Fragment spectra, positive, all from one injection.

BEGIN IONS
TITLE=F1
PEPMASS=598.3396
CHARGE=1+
149.096 25 C10H13O+
249.162 9 C19H21+
253.121 9 C17H17O2+
267.173 30 C19H23O+
277.158 31 C20H21O+
295.169 100 C20H23O2+
296.172 23
313.178 32 C20H25O3+
337.179 21 C22H25O3+
355.189 20 C22H27O4+
END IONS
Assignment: Likely formula C34H44O8 ([M+NH4]+, ion C34H48NO8+). (p = 0.99). Eluted at 581 s.

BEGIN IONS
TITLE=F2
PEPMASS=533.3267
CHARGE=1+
107.049 20 C7H7O+
133.064 42 C9H9O+
203.142 72 C14H19O+
267.172 16 C19H23O+
295.169 99 C20H23O2+
296.171 16
313.177 100 C20H25O3+
314.184 19
497.299 12 C34H41O3+ loss of 2 H2O
515.315 29 C34H43O4+ loss of H2O
END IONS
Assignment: The ion is C34H45O5+. (p = 0.91). Eluted at 590 s.

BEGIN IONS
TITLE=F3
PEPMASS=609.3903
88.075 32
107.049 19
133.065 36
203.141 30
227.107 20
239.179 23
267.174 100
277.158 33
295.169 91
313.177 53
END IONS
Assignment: Unknown. Eluted at 593 s.

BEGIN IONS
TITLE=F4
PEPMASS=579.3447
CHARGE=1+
289.189 26 C17H25N2O2+
295.171 34 C20H23O2+
317.187 84
335.196 100 C18H27N2O4+
357.188 37 C25H25O2+
391.253 66
395.180 26 C24H27O5+ loss of C10H20N2O
521.393 78
577.327 59
577.342 50
END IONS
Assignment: The ion is C34H47N2O6+. This ion alone may not settle the call. (p = 0.95). Eluted at 593 s.

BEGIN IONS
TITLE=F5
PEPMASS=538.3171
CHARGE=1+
147.080 28 C10H11O+
159.081 28 C11H11O+
209.132 15 C16H17+
215.106 47 C14H15O2+
227.107 14 C15H15O2+
241.122 22 C16H17O2+
269.189 33 C19H25O+
279.174 45 C20H23O+
297.184 100 C20H25O2+
298.187 24
END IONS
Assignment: Likely formula C32H40O6 ([M+NH4]+, ion C32H44NO6+). (p = 0.99). Eluted at 593 s.

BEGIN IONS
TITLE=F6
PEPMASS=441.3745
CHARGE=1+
161.096 6 C11H13O+
175.148 6 C13H19+
191.181 10 C14H23+
203.107 12 C13H15O2+
221.119 11
229.195 8 C17H25+
277.177 8
389.301 12
425.377 8
441.372 100 C30H49O2+ precursor
END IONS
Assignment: The ion is C30H49O2+. (p = 0.99). Eluted at 609 s.
Candidates for C30H48O2 [M+H]+, with the chance of each: Soyaspongenol C, CC1(C)C=CC2(C)CCC3(C)C(=CCC4C5(C)CCC(O)C(C)(CO)C5CCC43C)C2C1 0.10 | something else 0.90

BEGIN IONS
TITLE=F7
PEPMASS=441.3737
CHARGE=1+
109.100 5 C8H13+
163.148 5 C12H19+
191.178 15 C14H23+
203.106 11 C13H15O2+
221.118 8
277.177 5
333.242 5
389.302 7
425.377 5
441.372 100 C30H49O2+ precursor
END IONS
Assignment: The ion is C30H49O2+. (p = 0.99). Eluted at 610 s.
Candidates for C30H48O2 [M+H]+, with the chance of each: Soyaspongenol C, CC1(C)C=CC2(C)CCC3(C)C(=CCC4C5(C)CCC(O)C(C)(CO)C5CCC43C)C2C1 0.10 | something else 0.90

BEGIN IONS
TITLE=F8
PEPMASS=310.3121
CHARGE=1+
95.084 8 C7H11+
97.099 12 C7H13+
109.101 8 C8H13+
114.094 9
135.118 13 C10H15+ loss of C10H25NO
149.132 8 C11H17+ loss of C9H23NO
275.270 20 C20H35+ loss of H2O + NH3
293.283 23 C20H37O+ loss of NH3
294.288 11
310.309 100 C20H40NO+ precursor
END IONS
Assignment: The ion is C20H40NO+. (p = 0.90). Eluted at 611 s.

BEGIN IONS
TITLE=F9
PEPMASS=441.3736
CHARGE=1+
109.102 5 C8H13+
163.147 5 C12H19+
175.146 6
191.180 14 C14H23+
203.106 12 C13H15O2+
221.117 9
229.194 5 C17H25+
389.303 14
427.391 7
441.371 100 C30H49O2+ precursor
END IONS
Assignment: The ion is C30H49O2+. (p = 0.99). Eluted at 611 s.
Candidates for C30H48O2 [M+H]+, with the chance of each: Soyaspongenol C, CC1(C)C=CC2(C)CCC3(C)C(=CCC4C5(C)CCC(O)C(C)(CO)C5CCC43C)C2C1 0.10 | something else 0.90

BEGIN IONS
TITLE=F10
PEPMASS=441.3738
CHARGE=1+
95.085 8 C7H11+
109.099 6 C8H13+
161.095 6 C11H13O+
163.149 6 C12H19+
191.180 17 C14H23+
203.106 10 C13H15O2+
221.116 10
389.305 9
427.392 9
441.370 100 C30H49O2+ precursor
END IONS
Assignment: The ion is C30H49O2+. (p = 0.99). Eluted at 612 s.
Candidates for C30H48O2 [M+H]+, with the chance of each: Soyaspongenol C, CC1(C)C=CC2(C)CCC3(C)C(=CCC4C5(C)CCC(O)C(C)(CO)C5CCC43C)C2C1 0.10 | something else 0.90

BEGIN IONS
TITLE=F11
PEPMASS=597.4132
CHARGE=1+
246.148 6
274.144 11
292.154 100
293.158 20
295.167 11
310.165 9
334.165 8 C18H24NO5+
348.215 24
366.226 11
408.235 17
END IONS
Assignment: Formula only (level 4): ion C28H53N8O6+; adduct uncertain. Eluted at 614 s.

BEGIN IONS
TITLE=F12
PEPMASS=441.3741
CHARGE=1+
95.086 6 C7H11+
109.099 7 C8H13+
121.102 6 C9H13+
137.132 6 C10H17+
163.148 7 C12H19+
191.180 22 C14H23+
217.196 6 C16H25+
425.374 8
427.388 10
441.370 100 C30H49O2+ precursor
END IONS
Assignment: The ion is C30H49O2+. (p = 0.99). Eluted at 614 s.

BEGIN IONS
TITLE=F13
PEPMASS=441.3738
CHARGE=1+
121.100 8 C9H13+
163.149 11 C12H19+
191.179 37 C14H23+
219.213 8 C16H27+
383.331 16 C27H43O+ loss of C3H6O
409.383 9
423.359 9 C30H47O+ loss of H2O
425.373 23
427.392 15
441.371 100 C30H49O2+ precursor
END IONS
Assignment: The ion is C30H49O2+. (p = 0.99). Eluted at 616 s.

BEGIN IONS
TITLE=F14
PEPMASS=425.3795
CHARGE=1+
163.148 13 C12H19+
175.148 13 C13H19+
191.179 22 C14H23+
203.180 12 C15H23+
219.211 12 C16H27+
229.194 12 C17H25+ loss of C13H24O
407.367 44 C30H47+ loss of H2O
408.367 19
423.321 13
425.377 100
END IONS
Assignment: The ion is C30H49O+. (p = 1.00). Eluted at 618 s.

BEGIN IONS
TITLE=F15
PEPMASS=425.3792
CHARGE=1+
149.134 16
163.148 17 C12H19+
189.163 14 C14H21+
191.181 17 C14H23+
203.180 13 C15H23+
229.196 16 C17H25+ loss of C13H24O
407.365 50 C30H47+ loss of H2O
408.370 15
423.324 27
425.377 100 C30H49O+ precursor
END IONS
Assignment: The ion is C30H49O+. (p = 1.00). Eluted at 620 s.

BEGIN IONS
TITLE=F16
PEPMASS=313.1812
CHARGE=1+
123.081 14 C8H11O+ loss of C12H14O2
127.040 15 C6H7O3+ loss of C14H18
149.059 7 C9H9O2+ loss of C11H16O
161.096 9 C11H13O+ loss of C9H12O2
171.086 11
201.092 7 C13H13O2+ loss of C7H12O
225.126 14 C16H17O+ loss of C4H8O2
267.171 13 C19H23O+ loss of CH2O2
295.167 29 C20H23O2+ loss of H2O
313.179 100 C20H25O3+ precursor
END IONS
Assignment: The ion is C20H25O3+. (p = 0.91). Eluted at 631 s.

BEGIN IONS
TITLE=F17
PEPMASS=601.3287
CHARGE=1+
88.075 36 C4H10NO+
105.033 30 C7H5O+
203.144 31 C14H19O+
211.151 25
239.142 51 C17H19O+
281.188 55
285.188 30
295.166 94
313.175 100 C15H25N2O5+
314.196 42 C16H28NO5+
END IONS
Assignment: The ion is C36H45N2O6+. This ion alone may not settle the call. (p = 0.96). Eluted at 639 s.

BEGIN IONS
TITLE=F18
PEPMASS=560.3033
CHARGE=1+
105.033 46 C7H5O+
201.127 14 C14H17O+
239.143 100 C17H19O+
240.146 19
243.174 18 C17H23O+
257.153 22 C17H21O2+
263.179 12 C20H23+
281.190 47 C20H25O+
299.200 76 C20H27O2+
300.203 18
END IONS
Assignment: Likely formula C34H38O6 ([M+NH4]+, ion C34H42NO6+). (p = 0.99). Eluted at 640 s.

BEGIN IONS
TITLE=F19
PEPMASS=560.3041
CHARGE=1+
105.033 47 C7H5O+
201.127 16 C14H17O+
239.143 100 C17H19O+
240.146 19
243.174 18 C17H23O+
257.153 24 C17H21O2+
263.179 13 C20H23+
281.189 46 C20H25O+
299.200 77 C20H27O2+
300.203 17
END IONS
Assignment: Likely formula C34H38O6 ([M+NH4]+, ion C34H42NO6+). (p = 0.99). Eluted at 642 s.

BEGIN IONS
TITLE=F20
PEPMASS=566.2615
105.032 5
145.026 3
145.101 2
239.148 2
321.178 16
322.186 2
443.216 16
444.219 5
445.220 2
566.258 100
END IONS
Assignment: No confident match or formula. Eluted at 643 s.

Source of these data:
Organism or sample type: Euphorbia weberbaueri
Acquired on: Maxis II q-TOF
Preparation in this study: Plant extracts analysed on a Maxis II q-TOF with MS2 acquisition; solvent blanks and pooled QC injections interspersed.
Study: Various plant parts
Keywords: Euphorbia, LC-MS
